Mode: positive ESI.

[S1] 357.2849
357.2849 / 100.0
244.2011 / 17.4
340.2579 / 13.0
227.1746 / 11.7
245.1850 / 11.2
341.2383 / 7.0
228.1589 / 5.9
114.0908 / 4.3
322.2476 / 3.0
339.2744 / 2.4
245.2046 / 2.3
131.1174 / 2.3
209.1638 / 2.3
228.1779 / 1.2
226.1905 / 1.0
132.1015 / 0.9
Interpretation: C18H37N4O3+; most likely C18H36N4O3 as [M+H]+. No structure assigned. tR 129 s.
Structure candidates for C18H36N4O3 [M+H]+, most likely first: 0.21 NCCCCCC(=O)NCCCCCC(=O)NCCCCCC(N)=O (in silico); 0.79 other
Peak formulas, by exact mass: 357.2849 precursor; 340.2579 C18H34N3O3+ (NH3 lost); 339.2744 C18H35N4O2+ (H2O lost); 322.2476 C18H32N3O2+ (H2O + NH3 lost); 245.1850 C12H25N2O3+ (C6H12N2 lost); 244.2011 C12H26N3O2+ (C6H11NO lost); 228.1589 C12H22NO3+ (C6H15N3 lost); 227.1746 C12H23N2O2+ (C6H14N2O lost); 226.1905 C12H24N3O+ (C6H13NO2 lost); 209.1638 C12H21N2O+ (C6H16N2O2 lost); 132.1015 C6H14NO2+; 131.1174 C6H15N2O+; 114.0908 C6H12NO+

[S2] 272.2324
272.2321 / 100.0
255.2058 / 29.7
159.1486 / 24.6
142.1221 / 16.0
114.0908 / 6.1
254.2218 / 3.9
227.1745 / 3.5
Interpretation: C14H30N3O2+; most likely C14H29N3O2 as [M+H]+. No structure assigned. tR 129 s.
Structure candidates for C14H29N3O2 [M+H]+, most likely first: 0.10 CN(C)C(=O)CCCCCNC(=O)CCCCCN (in silico); 0.09 6-amino-N-[6-(ethylamino)-6-oxohexyl]hexanamide, CCNC(=O)CCCCCNC(=O)CCCCCN; 0.81 other
Peak formulas, by exact mass: 272.2321 precursor; 255.2058 C14H27N2O2+ (NH3 lost); 254.2218 C14H28N3O+ (H2O lost); 227.1745 C12H23N2O2+ (C2H7N lost); 159.1486 C8H19N2O+ (C6H11NO lost); 142.1221 C8H16NO+ (C6H14N2O lost); 114.0908 C6H12NO+ (C8H18N2O lost)

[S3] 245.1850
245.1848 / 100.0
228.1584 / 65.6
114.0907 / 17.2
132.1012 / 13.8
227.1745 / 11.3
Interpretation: Ion formula C12H25N2O3+; adduct and structure open. tR 87 s.
Peak formulas, by exact mass: 245.1848 precursor; 228.1584 C12H22NO3+ (NH3 lost); 227.1745 C12H23N2O2+ (H2O lost); 132.1012 C6H14NO2+ (C6H11NO lost); 114.0907 C6H12NO+ (C6H13NO2 lost)

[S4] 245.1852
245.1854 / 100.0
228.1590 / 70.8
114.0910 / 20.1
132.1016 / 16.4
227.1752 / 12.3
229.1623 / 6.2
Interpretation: Ion formula C12H25N2O3+; adduct and structure open. tR 124 s.
Peak formulas, by exact mass: 245.1854 precursor; 228.1590 C12H22NO3+ (NH3 lost); 227.1752 C12H23N2O2+ (H2O lost); 132.1016 C6H14NO2+ (C6H11NO lost); 114.0910 C6H12NO+ (C6H13NO2 lost)

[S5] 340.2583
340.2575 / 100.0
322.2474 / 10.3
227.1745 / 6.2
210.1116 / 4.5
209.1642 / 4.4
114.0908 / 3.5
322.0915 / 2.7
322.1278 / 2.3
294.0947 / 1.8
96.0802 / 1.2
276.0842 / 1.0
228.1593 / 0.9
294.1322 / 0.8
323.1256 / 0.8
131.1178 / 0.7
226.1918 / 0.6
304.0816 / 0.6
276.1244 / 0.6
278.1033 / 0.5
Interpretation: Ion formula C18H34N3O3+; adduct and structure open. tR 108 s.
Structure candidates, most likely first: 0.24 O=C1CCCCCNC(=O)CCCCCNC(=O)CCCCCN1 as [M+H]+; 0.15 6-[6-(6-aminohexanoylamino)hexanoylamino]hexanoic acid, NCCCCCC(=O)NCCCCCC(=O)NCCCCCC(=O)O as [M+H-H2O]+; 0.61 other
Peak formulas, by exact mass: 340.2575 precursor; 322.2474 C18H32N3O2+ (H2O lost); 228.1593 C12H22NO3+ (C6H12N2 lost); 227.1745 C12H23N2O2+ (C6H11NO lost); 210.1116 C11H16NO3+ (C7H18N2 lost); 209.1642 C12H21N2O+ (C6H13NO2 lost); 131.1178 C6H15N2O+; 114.0908 C6H12NO+; 96.0802 C6H10N+

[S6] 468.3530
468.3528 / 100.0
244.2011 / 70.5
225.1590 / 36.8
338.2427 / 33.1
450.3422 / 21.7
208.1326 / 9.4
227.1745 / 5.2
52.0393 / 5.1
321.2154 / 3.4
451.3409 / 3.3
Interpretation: Ion formula C24H46N5O4+; adduct and structure open. tR 158 s.
Peak formulas, by exact mass: 468.3528 precursor; 450.3422 C24H44N5O3+ (H2O lost); 338.2427 C18H32N3O3+ (C6H14N2O lost); 321.2154 C18H29N2O3+ (C6H17N3O lost); 244.2011 C12H26N3O2+; 227.1745 C12H23N2O2+; 225.1590 C12H21N2O2+; 208.1326 C12H18NO2+

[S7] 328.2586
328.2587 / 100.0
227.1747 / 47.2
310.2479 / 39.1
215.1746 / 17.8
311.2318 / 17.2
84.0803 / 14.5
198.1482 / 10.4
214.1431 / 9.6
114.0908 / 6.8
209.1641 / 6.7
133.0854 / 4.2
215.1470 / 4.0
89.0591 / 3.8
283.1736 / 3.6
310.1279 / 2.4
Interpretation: C17H34N3O3+; most likely C17H33N3O3 as [M+H]+. No structure assigned. tR 152 s.
Peak formulas, by exact mass: 328.2587 precursor; 311.2318 C17H31N2O3+ (NH3 lost); 310.2479 C17H32N3O2+ (H2O lost); 227.1747 C12H23N2O2+ (C5H11NO lost); 215.1746 C11H23N2O2+ (C6H11NO lost); 214.1431 C11H20NO3+ (C6H14N2 lost); 209.1641 C12H21N2O+ (C5H13NO2 lost); 198.1482 C11H20NO2+ (C6H14N2O lost); 114.0908 C6H12NO+; 84.0803 C5H10N+

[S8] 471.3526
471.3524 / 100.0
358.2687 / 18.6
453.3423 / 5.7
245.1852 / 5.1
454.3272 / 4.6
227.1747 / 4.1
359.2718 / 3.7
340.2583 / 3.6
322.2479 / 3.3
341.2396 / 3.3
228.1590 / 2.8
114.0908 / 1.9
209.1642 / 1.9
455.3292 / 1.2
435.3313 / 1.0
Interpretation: Ion formula C24H47N4O5+; adduct and structure open. tR 164 s.
Peak formulas, by exact mass: 471.3524 precursor; 454.3272 C24H44N3O5+ (NH3 lost); 453.3423 C24H45N4O4+ (H2O lost); 435.3313 C24H43N4O3+ (2 H2O lost); 358.2687 C18H36N3O4+ (C6H11NO lost); 340.2583 C18H34N3O3+ (C6H13NO2 lost); 322.2479 C18H32N3O2+ (C6H15NO3 lost); 245.1852 C12H25N2O3+; 228.1590 C12H22NO3+; 227.1747 C12H23N2O2+; 209.1642 C12H21N2O+; 114.0908 C6H12NO+

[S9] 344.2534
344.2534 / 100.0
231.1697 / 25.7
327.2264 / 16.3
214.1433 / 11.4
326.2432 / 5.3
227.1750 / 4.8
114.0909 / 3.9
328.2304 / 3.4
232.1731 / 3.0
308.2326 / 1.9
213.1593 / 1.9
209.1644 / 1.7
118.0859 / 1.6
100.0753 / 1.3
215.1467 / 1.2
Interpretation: C17H34N3O4+; most likely C17H33N3O4 as [M+H]+. No structure assigned. tR 151 s.
Structure candidates for C17H33N3O4 [M+H]+, most likely first: 0.15 NCCCCCC(=O)NCCCCCC(=O)NCCCCC(=O)O (in silico); 0.85 other
Peak formulas, by exact mass: 344.2534 precursor; 327.2264 C17H31N2O4+ (NH3 lost); 326.2432 C17H32N3O3+ (H2O lost); 308.2326 C17H30N3O2+ (2 H2O lost); 231.1697 C11H23N2O3+ (C6H11NO lost); 227.1750 C12H23N2O2+ (C5H11NO2 lost); 214.1433 C11H20NO3+ (C6H14N2O lost); 213.1593 C11H21N2O2+ (C6H13NO2 lost); 209.1644 C12H21N2O+ (C5H13NO3 lost); 118.0859 C5H12NO2+; 114.0909 C6H12NO+; 100.0753 C5H10NO+

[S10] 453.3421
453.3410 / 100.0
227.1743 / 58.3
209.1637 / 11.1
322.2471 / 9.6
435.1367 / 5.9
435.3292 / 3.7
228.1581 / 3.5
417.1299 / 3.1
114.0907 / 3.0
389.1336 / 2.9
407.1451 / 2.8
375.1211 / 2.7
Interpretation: Ion formula C24H45N4O4+; adduct and structure open. tR 129 s.
Peak formulas, by exact mass: 453.3410 precursor; 322.2471 C18H32N3O2+ (C6H13NO2 lost); 228.1581 C12H22NO3+; 227.1743 C12H23N2O2+; 209.1637 C12H21N2O+; 114.0907 C6H12NO+

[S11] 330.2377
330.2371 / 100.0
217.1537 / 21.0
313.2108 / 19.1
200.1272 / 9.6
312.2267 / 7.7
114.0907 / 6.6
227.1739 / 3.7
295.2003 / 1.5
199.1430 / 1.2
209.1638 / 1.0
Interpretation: C16H32N3O4+; most likely C16H31N3O4 as [M+H]+. No structure assigned. tR 131 s.
Structure candidates for C16H31N3O4 [M+H]+, most likely first: 0.21 NCCCCCC(=O)NCCCCCC(=O)NCCCC(=O)O (in silico); 0.79 other
Peak formulas, by exact mass: 330.2371 precursor; 313.2108 C16H29N2O4+ (NH3 lost); 312.2267 C16H30N3O3+ (H2O lost); 295.2003 C16H27N2O3+ (H2O + NH3 lost); 227.1739 C12H23N2O2+ (C4H9NO2 lost); 217.1537 C10H21N2O3+ (C6H11NO lost); 209.1638 C12H21N2O+ (C4H11NO3 lost); 200.1272 C10H18NO3+ (C6H14N2O lost); 199.1430 C10H19N2O2+ (C6H13NO2 lost); 114.0907 C6H12NO+

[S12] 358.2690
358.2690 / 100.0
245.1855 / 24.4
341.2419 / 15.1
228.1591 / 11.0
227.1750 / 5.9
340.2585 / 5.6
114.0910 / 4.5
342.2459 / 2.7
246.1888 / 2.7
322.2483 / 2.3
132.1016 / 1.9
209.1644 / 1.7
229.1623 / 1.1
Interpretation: Ion formula C18H36N3O4+; adduct and structure open. tR 156 s.
Peak formulas, by exact mass: 358.2690 precursor; 341.2419 C18H33N2O4+ (NH3 lost); 340.2585 C18H34N3O3+ (H2O lost); 322.2483 C18H32N3O2+ (2 H2O lost); 245.1855 C12H25N2O3+ (C6H11NO lost); 228.1591 C12H22NO3+ (C6H14N2O lost); 227.1750 C12H23N2O2+ (C6H13NO2 lost); 209.1644 C12H21N2O+ (C6H15NO3 lost); 132.1016 C6H14NO2+; 114.0910 C6H12NO+

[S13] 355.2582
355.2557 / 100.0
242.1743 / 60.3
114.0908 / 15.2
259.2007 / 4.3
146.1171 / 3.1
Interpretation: C19H35N2O4+; most likely C19H34N2O4 as [M+H]+. No structure assigned. tR 155 s.
Peak formulas, by exact mass: 355.2557 precursor; 259.2007 C13H27N2O3+ (C6H8O lost); 242.1743 C13H24NO3+ (C6H11NO lost); 146.1171 C7H16NO2+; 114.0908 C6H12NO+

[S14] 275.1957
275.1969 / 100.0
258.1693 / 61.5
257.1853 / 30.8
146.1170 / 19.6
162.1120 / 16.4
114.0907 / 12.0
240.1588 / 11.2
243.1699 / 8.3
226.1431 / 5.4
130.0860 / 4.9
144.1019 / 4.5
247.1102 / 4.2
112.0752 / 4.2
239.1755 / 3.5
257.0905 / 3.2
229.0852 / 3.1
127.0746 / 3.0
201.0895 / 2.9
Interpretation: C13H27N2O4+; most likely C13H26N2O4 as [M+H]+. No structure assigned. tR 116 s.
Peak formulas, by exact mass: 275.1969 precursor; 258.1693 C13H24NO4+ (NH3 lost); 257.1853 C13H25N2O3+ (H2O lost); 243.1699 C12H23N2O3+ (CH4O lost); 240.1588 C13H22NO3+ (H2O + NH3 lost); 239.1755 C13H23N2O2+ (2 H2O lost); 226.1431 C12H20NO3+ (CH7NO lost); 162.1120 C7H16NO3+ (C6H11NO lost); 146.1170 C7H16NO2+ (C6H11NO2 lost); 144.1019 C7H14NO2+ (C6H13NO2 lost); 130.0860 C6H12NO2+ (C7H15NO2 lost); 127.0746 C7H11O2+ (C6H16N2O2 lost); 114.0907 C6H12NO+ (C7H15NO3 lost); 112.0752 C6H10NO+ (C7H17NO3 lost)

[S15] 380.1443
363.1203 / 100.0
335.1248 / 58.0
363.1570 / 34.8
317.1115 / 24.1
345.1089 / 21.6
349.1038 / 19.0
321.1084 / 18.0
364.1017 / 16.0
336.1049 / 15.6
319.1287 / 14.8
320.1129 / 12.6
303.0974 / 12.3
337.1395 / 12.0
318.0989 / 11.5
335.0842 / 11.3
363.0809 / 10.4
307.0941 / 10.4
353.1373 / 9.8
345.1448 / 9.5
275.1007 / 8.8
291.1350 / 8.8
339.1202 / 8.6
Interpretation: Unknown. tR 106 s.

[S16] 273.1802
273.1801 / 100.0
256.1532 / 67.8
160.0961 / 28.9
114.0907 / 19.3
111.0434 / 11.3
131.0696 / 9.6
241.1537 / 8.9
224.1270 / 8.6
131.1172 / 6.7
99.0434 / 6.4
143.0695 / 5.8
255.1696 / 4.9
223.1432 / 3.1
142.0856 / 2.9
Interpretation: C13H25N2O4+; most likely C13H24N2O4 as [M+H]+. No structure assigned. tR 121 s.
Peak formulas, by exact mass: 273.1801 precursor; 256.1532 C13H22NO4+ (NH3 lost); 255.1696 C13H23N2O3+ (H2O lost); 241.1537 C12H21N2O3+ (CH4O lost); 224.1270 C12H18NO3+ (CH7NO lost); 223.1432 C12H19N2O2+ (CH6O2 lost); 160.0961 C7H14NO3+ (C6H11NO lost); 143.0695 C7H11O3+ (C6H14N2O lost); 142.0856 C7H12NO2+ (C6H13NO2 lost); 131.1172 C6H15N2O+ (C7H10O3 lost); 131.0696 C6H11O3+ (C7H14N2O lost); 114.0907 C6H12NO+ (C7H13NO3 lost); 111.0434 C6H7O2+ (C7H18N2O2 lost); 99.0434 C5H7O2+ (C8H18N2O2 lost)

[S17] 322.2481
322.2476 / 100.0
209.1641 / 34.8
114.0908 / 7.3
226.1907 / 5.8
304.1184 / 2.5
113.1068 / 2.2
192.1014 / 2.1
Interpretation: Best ion formula, uncertain: C18H32N3O2+. tR 145 s.
Peak formulas, by exact mass: 322.2476 precursor; 226.1907 C12H24N3O+ (C6H8O lost); 209.1641 C12H21N2O+ (C6H11NO lost); 192.1014 C11H14NO2+ (C7H18N2 lost); 114.0908 C6H12NO+; 113.1068 C6H13N2+

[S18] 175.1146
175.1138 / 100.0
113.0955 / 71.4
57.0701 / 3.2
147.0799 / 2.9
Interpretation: Ion formula C9H19OS+; adduct and structure open. tR 106 s.
Peak formulas, by exact mass: 175.1138 precursor; 113.0955 C7H13O+ (C2H6S lost); 57.0701 C4H9+ (C5H10OS lost)

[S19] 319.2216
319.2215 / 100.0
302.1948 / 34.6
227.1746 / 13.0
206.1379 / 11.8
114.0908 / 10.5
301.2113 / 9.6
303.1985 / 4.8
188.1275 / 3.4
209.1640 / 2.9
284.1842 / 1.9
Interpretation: C15H31N2O5+; most likely C15H30N2O5 as [M+H]+. No structure assigned. tR 132 s.
Structure candidates for C15H30N2O5 [M+H]+, most likely first: 0.21 NCCCCCC(=O)NCCCCCC(=O)OCC(O)CO (in silico); 0.79 other
Peak formulas, by exact mass: 319.2215 precursor; 302.1948 C15H28NO5+ (NH3 lost); 301.2113 C15H29N2O4+ (H2O lost); 284.1842 C15H26NO4+ (H2O + NH3 lost); 227.1746 C12H23N2O2+ (C3H8O3 lost); 209.1640 C12H21N2O+ (C3H10O4 lost); 206.1379 C9H20NO4+ (C6H11NO lost); 188.1275 C9H18NO3+ (C6H13NO2 lost); 114.0908 C6H12NO+

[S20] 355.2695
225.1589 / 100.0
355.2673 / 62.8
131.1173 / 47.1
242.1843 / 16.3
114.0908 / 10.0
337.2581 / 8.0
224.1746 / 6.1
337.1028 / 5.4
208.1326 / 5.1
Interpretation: C18H35N4O3+; most likely C18H34N4O3 as [M+H]+. No structure assigned. tR 98 s.
Peak formulas, by exact mass: 355.2673 precursor; 337.2581 C18H33N4O2+ (H2O lost); 242.1843 C12H24N3O2+ (C6H11NO lost); 225.1589 C12H21N2O2+ (C6H14N2O lost); 224.1746 C12H22N3O+ (C6H13NO2 lost); 208.1326 C12H18NO2+ (C6H17N3O lost); 131.1173 C6H15N2O+; 114.0908 C6H12NO+

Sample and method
Source given for the study: environmental samples
MS platform: Q Exactive
Study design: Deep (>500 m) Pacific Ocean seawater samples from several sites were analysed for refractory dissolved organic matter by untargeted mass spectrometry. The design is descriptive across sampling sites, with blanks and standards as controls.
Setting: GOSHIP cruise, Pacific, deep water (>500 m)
Material: deep seawater dissolved organic matter
Dataset: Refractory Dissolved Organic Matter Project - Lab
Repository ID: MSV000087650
